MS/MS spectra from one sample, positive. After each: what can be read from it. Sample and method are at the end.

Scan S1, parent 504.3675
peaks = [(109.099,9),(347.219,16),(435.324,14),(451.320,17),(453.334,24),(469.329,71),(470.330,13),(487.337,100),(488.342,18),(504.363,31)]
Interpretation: Ion C30H50NO5+, likely [M+NH4]+ of C30H46O5; structure open. Confidence 0.96. Retention time: 456 s.
Fragment ions: 109.099 C8H13+; 347.219 C21H31O4+; 451.320 C30H43O3+; 469.329 C30H45O4+; 487.337 C30H47O5+; 504.363 C30H50NO5+ precursor

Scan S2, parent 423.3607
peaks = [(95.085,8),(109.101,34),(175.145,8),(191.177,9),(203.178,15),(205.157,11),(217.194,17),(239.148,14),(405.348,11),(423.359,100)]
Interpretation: The ion is C30H47O+. Class: Prenol lipids. Confidence 1.00. Retention time: 494 s.
Fragment ions: 95.085 C7H11+; 109.101 C8H13+; 205.157 C14H21O+; 405.348 C30H45+; 423.359 C30H47O+ precursor

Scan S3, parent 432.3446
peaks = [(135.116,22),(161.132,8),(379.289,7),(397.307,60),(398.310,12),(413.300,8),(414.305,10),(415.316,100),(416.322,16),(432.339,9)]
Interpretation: Ion C27H46NO3+, likely [M+NH4]+ of C27H42O3; structure open. Confidence 0.96. Retention time: 491 s.
Fragment ions: 135.116 C10H15+; 397.307 C27H41O2+; 415.316 C27H43O3+

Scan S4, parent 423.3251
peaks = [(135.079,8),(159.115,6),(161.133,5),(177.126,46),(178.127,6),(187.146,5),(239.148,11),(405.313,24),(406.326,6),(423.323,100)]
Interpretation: The ion is C29H43O2+. Confidence 0.99. Retention time: 450 s.
Fragment ions: 135.079 C9H11O+; 159.115 C12H15+; 177.126 C12H17O+; 187.146 C14H19+; 405.313 C29H41O+; 423.323 C29H43O2+ precursor

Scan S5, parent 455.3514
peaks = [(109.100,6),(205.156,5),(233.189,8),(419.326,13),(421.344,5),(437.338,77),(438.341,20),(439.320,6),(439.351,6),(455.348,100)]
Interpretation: The ion is C30H47O3+. Confidence 1.00. Retention time: 496 s.
Fragment ions: 109.100 C8H13+; 205.156 C14H21O+; 233.189 C16H25O+; 419.326 C30H43O+; 437.338 C30H45O2+; 439.320 C29H43O3+; 455.348 C30H47O3+ precursor

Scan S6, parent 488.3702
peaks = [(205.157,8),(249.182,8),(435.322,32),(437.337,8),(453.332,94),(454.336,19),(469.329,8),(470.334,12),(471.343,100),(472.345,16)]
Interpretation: Ion C30H50NO4+, likely [M+NH4]+ of C30H46O4; structure open. Confidence 0.97. Retention time: 488 s.
Fragment ions: 205.157 C14H21O+; 249.182 C16H25O2+; 435.322 C30H43O2+; 453.332 C30H45O3+; 471.343 C30H47O4+

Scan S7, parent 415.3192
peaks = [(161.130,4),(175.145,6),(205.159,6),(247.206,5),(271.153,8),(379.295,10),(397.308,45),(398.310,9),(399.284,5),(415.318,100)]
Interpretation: The ion is C27H43O3+. Confidence 1.00. Retention time: 469 s.
Fragment ions: 205.159 C14H21O+; 247.206 C17H27O+; 379.295 C27H39O+; 397.308 C27H41O2+; 399.284 C26H39O3+; 415.318 C27H43O3+ precursor

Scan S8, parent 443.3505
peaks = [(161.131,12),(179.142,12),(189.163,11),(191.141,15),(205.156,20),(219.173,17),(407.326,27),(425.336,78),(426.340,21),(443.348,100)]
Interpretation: Ion C29H47O3+, likely [M+H]+ of C29H46O3; structure open. Confidence 0.93. Retention time: 492 s.
Fragment ions: 179.142 C12H19O+; 191.141 C13H19O+; 205.156 C14H21O+; 219.173 C15H23O+; 407.326 C29H43O+; 425.336 C29H45O2+; 443.348 C29H47O3+ precursor

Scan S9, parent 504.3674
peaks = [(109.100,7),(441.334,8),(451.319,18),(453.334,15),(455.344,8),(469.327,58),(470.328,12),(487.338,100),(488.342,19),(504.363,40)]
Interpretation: Ion C30H50NO5+, likely [M+NH4]+ of C30H46O5; structure open. Confidence 0.95. Retention time: 486 s.
Fragment ions: 109.100 C8H13+; 441.334 C29H45O3+; 451.319 C30H43O3+; 469.327 C30H45O4+; 487.338 C30H47O5+; 504.363 C30H50NO5+ precursor

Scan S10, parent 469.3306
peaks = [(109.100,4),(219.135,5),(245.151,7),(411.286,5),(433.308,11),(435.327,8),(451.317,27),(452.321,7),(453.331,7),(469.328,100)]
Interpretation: The ion is C30H45O4+. Confidence 0.98. Retention time: 502 s.
Fragment ions: 109.100 C8H13+; 245.151 C16H21O2+; 411.286 C27H39O3+; 433.308 C30H41O2+; 451.317 C30H43O3+; 469.328 C30H45O4+ precursor

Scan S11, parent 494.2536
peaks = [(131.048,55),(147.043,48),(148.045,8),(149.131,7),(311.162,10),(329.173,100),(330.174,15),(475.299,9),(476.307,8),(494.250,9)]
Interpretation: Ion C29H36NO6+, likely [M+NH4]+ of C29H32O6; structure open. Confidence 0.97. Retention time: 493 s.
Fragment ions: 131.048 C9H7O+; 147.043 C9H7O2+; 311.162 C20H23O3+; 329.173 C20H25O4+; 494.250 C29H36NO6+ precursor

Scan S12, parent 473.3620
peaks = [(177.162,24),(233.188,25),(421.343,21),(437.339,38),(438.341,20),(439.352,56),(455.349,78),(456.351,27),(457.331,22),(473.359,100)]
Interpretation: The ion is C30H49O4+. This ion alone may not settle the call. Confidence 0.96. Retention time: 489 s.
Fragment ions: 233.188 C16H25O+; 437.339 C30H45O2+; 455.349 C30H47O3+; 457.331 C29H45O4+; 473.359 C30H49O4+ precursor

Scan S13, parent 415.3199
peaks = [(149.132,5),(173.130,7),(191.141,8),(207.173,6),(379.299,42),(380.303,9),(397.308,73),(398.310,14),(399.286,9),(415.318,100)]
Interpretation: The ion is C27H43O3+. Confidence 1.00. Retention time: 454 s.
Fragment ions: 191.141 C13H19O+; 207.173 C14H23O+; 379.299 C27H39O+; 397.308 C27H41O2+; 399.286 C26H39O3+; 415.318 C27H43O3+ precursor

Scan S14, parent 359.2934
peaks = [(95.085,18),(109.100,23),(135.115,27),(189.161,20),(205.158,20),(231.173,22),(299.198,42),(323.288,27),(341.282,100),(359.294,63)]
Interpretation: The ion is C24H39O2+. Confidence 1.00. Retention time: 498 s.
Fragment ions: 95.085 C7H11+; 109.100 C8H13+; 135.115 C10H15+; 205.158 C14H21O+; 231.173 C16H23O+; 341.282 C24H37O+; 359.294 C24H39O2+ precursor

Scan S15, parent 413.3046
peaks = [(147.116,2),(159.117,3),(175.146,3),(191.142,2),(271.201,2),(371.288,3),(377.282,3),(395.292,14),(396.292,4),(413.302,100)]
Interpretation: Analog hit: 9-acetyl-17-hydroxy-10,14-dimethyl-20-oxahexacyclo[11.9.0.0<2,10>.0<4,9>.0<14, 19>.0<19,21>]docosane | CC(=O)C12CCCCC1CC1C3CC4OC45CC(O)CCC5(C)C3CCC12C | [M+H-H2O]+ | delta +44.0262 | +C2H4O. That gives C27H41O3+. Treat the relationship as a lead only. Retention time: 504 s.
Fragment ions: 147.116 C11H15+; 159.117 C12H15+; 175.146 C13H19+; 191.142 C13H19O+; 377.282 C27H37O+; 395.292 C27H39O2+; 413.302 C27H41O3+ precursor

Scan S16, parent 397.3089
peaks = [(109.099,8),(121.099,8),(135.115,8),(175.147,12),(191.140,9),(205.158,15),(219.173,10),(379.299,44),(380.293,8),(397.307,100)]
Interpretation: The ion is C27H41O2+. Confidence 1.00. Retention time: 454 s.
Fragment ions: 135.115 C10H15+; 175.147 C13H19+; 205.158 C14H21O+; 219.173 C15H23O+; 379.299 C27H39O+; 397.307 C27H41O2+ precursor

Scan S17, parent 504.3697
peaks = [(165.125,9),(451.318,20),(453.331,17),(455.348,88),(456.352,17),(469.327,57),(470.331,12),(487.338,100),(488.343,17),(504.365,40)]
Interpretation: Ion C30H50NO5+, likely [M+NH4]+ of C30H46O5; structure open. Confidence 0.92. Retention time: 501 s.
Fragment ions: 165.125 C11H17O+; 451.318 C30H43O3+; 469.327 C30H45O4+; 487.338 C30H47O5+; 504.365 C30H50NO5+ precursor

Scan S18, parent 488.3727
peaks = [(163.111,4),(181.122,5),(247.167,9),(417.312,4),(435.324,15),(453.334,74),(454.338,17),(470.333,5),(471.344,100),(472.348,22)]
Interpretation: Ion C30H50NO4+, likely [M+NH4]+ of C30H46O4; structure open. Confidence 0.97. Retention time: 447 s.
Fragment ions: 181.122 C11H17O2+; 247.167 C16H23O2+; 417.312 C30H41O+; 435.324 C30H43O2+; 453.334 C30H45O3+; 471.344 C30H47O4+

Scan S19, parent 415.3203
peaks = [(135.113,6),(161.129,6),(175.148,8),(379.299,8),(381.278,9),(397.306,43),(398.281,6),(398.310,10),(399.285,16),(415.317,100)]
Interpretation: The ion is C27H43O3+. Class: Steroids and steroid derivatives. Confidence 0.98. Retention time: 489 s.
Fragment ions: 175.148 C13H19+; 379.299 C27H39O+; 381.278 C26H37O2+; 397.306 C27H41O2+; 399.285 C26H39O3+; 415.317 C27H43O3+ precursor

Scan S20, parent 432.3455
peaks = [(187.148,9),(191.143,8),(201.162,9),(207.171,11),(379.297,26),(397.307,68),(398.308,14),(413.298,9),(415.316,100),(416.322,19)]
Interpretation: Ion C27H46NO3+, likely [M+NH4]+ of C27H42O3; structure open. Class: Steroids and steroid derivatives. Confidence 0.98. Retention time: 474 s.
Fragment ions: 187.148 C14H19+; 191.143 C13H19O+; 201.162 C15H21+; 379.297 C27H39O+; 397.307 C27H41O2+; 415.316 C27H43O3+

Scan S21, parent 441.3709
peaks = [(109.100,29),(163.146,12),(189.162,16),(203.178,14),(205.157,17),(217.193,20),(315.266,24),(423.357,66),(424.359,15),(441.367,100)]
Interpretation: The ion is C30H49O2+. Confidence 1.00. Retention time: 501 s.
Fragment ions: 109.100 C8H13+; 163.146 C12H19+; 205.157 C14H21O+; 315.266 C22H35O+; 423.357 C30H47O+; 441.367 C30H49O2+ precursor

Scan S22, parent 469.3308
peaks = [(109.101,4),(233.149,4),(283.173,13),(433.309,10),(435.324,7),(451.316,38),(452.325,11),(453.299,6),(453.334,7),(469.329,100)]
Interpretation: The ion is C30H45O4+. Confidence 0.93. Retention time: 452 s.
Fragment ions: 109.101 C8H13+; 433.309 C30H41O2+; 451.316 C30H43O3+; 453.299 C29H41O4+; 469.329 C30H45O4+ precursor

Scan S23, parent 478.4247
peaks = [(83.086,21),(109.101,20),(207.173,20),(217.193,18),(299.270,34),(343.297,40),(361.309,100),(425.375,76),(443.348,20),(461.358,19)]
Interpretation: Ion C30H56NO3+, likely [M+NH4]+ of C30H52O3; structure open. Confidence 0.95. Retention time: 447 s.
Fragment ions: 83.086 C6H11+; 109.101 C8H13+; 207.173 C14H23O+; 361.309 C24H41O2+; 425.375 C30H49O+

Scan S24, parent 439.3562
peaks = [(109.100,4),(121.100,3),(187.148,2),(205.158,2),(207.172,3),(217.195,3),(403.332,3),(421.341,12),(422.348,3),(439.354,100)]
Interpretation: The ion is C30H47O2+. Class: Prenol lipids. Possibly formed in the source. Confidence 0.99. Retention time: 475 s.
Fragment ions: 109.100 C8H13+; 187.148 C14H19+; 205.158 C14H21O+; 207.172 C14H23O+; 403.332 C30H43+; 421.341 C30H45O+; 439.354 C30H47O2+ precursor

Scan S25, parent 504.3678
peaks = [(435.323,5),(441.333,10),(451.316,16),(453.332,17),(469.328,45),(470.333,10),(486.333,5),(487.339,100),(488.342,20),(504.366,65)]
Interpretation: Ion C30H50NO5+, likely [M+NH4]+ of C30H46O5; structure open. Confidence 0.95. Retention time: 471 s.
Fragment ions: 441.333 C29H45O3+; 451.316 C30H43O3+; 469.328 C30H45O4+; 487.339 C30H47O5+; 504.366 C30H50NO5+ precursor

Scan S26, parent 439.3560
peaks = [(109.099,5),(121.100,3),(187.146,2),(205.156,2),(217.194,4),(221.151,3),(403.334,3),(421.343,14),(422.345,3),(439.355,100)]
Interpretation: The ion is C30H47O2+. Class: Prenol lipids. Confidence 1.00. Retention time: 461 s.
Fragment ions: 109.099 C8H13+; 187.146 C14H19+; 205.156 C14H21O+; 221.151 C14H21O2+; 403.334 C30H43+; 421.343 C30H45O+; 439.355 C30H47O2+ precursor

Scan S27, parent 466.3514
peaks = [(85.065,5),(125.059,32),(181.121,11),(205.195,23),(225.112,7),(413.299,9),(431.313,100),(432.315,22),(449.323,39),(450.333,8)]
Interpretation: Best ion formula, uncertain: C27H48NO5+. Confidence 0.57. Retention time: 504 s.
Fragment ions: 85.065 C5H9O+; 125.059 C7H9O2+; 181.121 C11H17O2+; 225.112 C12H17O4+; 431.313 C27H43O4+; 449.323 C27H45O5+

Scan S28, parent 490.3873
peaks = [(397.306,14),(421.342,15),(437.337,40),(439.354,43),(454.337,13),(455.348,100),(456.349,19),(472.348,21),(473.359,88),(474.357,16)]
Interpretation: Ion C30H52NO4+, likely [M+NH4]+ of C30H48O4; structure open. Confidence 0.97. Retention time: 503 s.
Fragment ions: 397.306 C27H41O2+; 437.337 C30H45O2+; 455.348 C30H47O3+; 473.359 C30H49O4+; 474.357 C29H48NO4+

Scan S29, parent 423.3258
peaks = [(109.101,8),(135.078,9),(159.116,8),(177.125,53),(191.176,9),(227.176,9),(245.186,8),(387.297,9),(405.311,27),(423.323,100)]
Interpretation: The ion is C29H43O2+. Confidence 0.99. Retention time: 454 s.
Fragment ions: 109.101 C8H13+; 135.078 C9H11O+; 159.116 C12H15+; 177.125 C12H17O+; 405.311 C29H41O+; 423.323 C29H43O2+ precursor

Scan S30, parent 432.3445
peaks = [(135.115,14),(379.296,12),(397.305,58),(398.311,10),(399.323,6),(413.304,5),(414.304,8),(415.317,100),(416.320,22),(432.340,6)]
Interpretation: Ion C27H46NO3+, likely [M+NH4]+ of C27H42O3; structure open. Class: Steroids and steroid derivatives. Confidence 0.93. Retention time: 485 s.
Fragment ions: 135.115 C10H15+; 379.296 C27H39O+; 397.305 C27H41O2+; 415.317 C27H43O3+

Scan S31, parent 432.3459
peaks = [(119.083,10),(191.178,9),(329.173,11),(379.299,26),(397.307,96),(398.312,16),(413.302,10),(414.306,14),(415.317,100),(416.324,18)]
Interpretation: Ion C27H46NO3+, likely [M+NH4]+ of C27H42O3; structure open. Class: Steroids and steroid derivatives. Confidence 0.92. Retention time: 449 s.
Fragment ions: 379.299 C27H39O+; 397.307 C27H41O2+; 415.317 C27H43O3+

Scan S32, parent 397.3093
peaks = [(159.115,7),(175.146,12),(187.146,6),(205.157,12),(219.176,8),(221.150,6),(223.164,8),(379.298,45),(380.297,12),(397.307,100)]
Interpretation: The ion is C27H41O2+. Possibly formed in the source. Confidence 1.00. Retention time: 462 s.
Fragment ions: 159.115 C12H15+; 175.146 C13H19+; 187.146 C14H19+; 205.157 C14H21O+; 219.176 C15H23O+; 379.298 C27H39O+; 397.307 C27H41O2+ precursor

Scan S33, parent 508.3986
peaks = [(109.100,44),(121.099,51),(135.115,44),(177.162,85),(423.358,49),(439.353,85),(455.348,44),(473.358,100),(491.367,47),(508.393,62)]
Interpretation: The ion is C30H54NO5+. Confidence 1.00. Retention time: 499 s.
Fragment ions: 109.100 C8H13+; 135.115 C10H15+; 455.348 C30H47O3+; 473.358 C30H49O4+; 491.367 C30H51O5+; 508.393 C30H54NO5+ precursor

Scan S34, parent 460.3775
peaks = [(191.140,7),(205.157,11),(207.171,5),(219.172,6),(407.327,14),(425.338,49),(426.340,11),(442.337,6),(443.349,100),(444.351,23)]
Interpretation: The ion is C29H50NO3+. Confidence 1.00. Retention time: 494 s.
Fragment ions: 191.140 C13H19O+; 205.157 C14H21O+; 219.172 C15H23O+; 407.327 C29H43O+; 425.338 C29H45O2+; 443.349 C29H47O3+

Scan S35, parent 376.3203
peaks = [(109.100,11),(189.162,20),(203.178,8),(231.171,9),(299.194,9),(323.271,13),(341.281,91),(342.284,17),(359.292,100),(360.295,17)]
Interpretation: Ion C24H42NO2+, likely [M+NH4]+ of C24H38O2; structure open. Confidence 0.92. Retention time: 506 s.
Fragment ions: 109.100 C8H13+; 231.171 C16H23O+; 323.271 C24H35+; 341.281 C24H37O+; 359.292 C24H39O2+

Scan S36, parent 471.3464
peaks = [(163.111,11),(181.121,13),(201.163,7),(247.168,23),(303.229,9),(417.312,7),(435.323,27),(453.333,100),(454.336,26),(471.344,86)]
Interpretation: The ion is C30H47O4+. Confidence 1.00. Retention time: 445 s.
Fragment ions: 163.111 C11H15O+; 181.121 C11H17O2+; 201.163 C15H21+; 247.168 C16H23O2+; 303.229 C20H31O2+; 417.312 C30H41O+; 435.323 C30H43O2+; 453.333 C30H45O3+; 471.344 C30H47O4+ precursor

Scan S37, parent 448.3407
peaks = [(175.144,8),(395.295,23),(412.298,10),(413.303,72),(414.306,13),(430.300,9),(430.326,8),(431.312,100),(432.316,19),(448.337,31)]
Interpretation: Ion C27H46NO4+, likely [M+NH4]+ of C27H42O4; structure open. Confidence 0.95. Retention time: 480 s.
Fragment ions: 395.295 C27H39O2+; 413.303 C27H41O3+; 430.326 C27H44NO3+; 431.312 C27H43O4+; 448.337 C27H46NO4+ precursor

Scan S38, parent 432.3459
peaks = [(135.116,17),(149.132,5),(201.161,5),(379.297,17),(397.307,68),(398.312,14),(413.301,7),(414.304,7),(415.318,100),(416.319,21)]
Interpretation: The ion is C27H46NO3+. Class: Steroids and steroid derivatives. Confidence 1.00. Retention time: 483 s.
Fragment ions: 135.116 C10H15+; 201.161 C15H21+; 379.297 C27H39O+; 397.307 C27H41O2+; 415.318 C27H43O3+

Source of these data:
Sample origin: Euphorbia platyclada
Acquired on: Maxis II q-TOF
Preparation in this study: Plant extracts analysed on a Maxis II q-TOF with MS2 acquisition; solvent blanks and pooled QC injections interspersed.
Dataset: Various plant parts
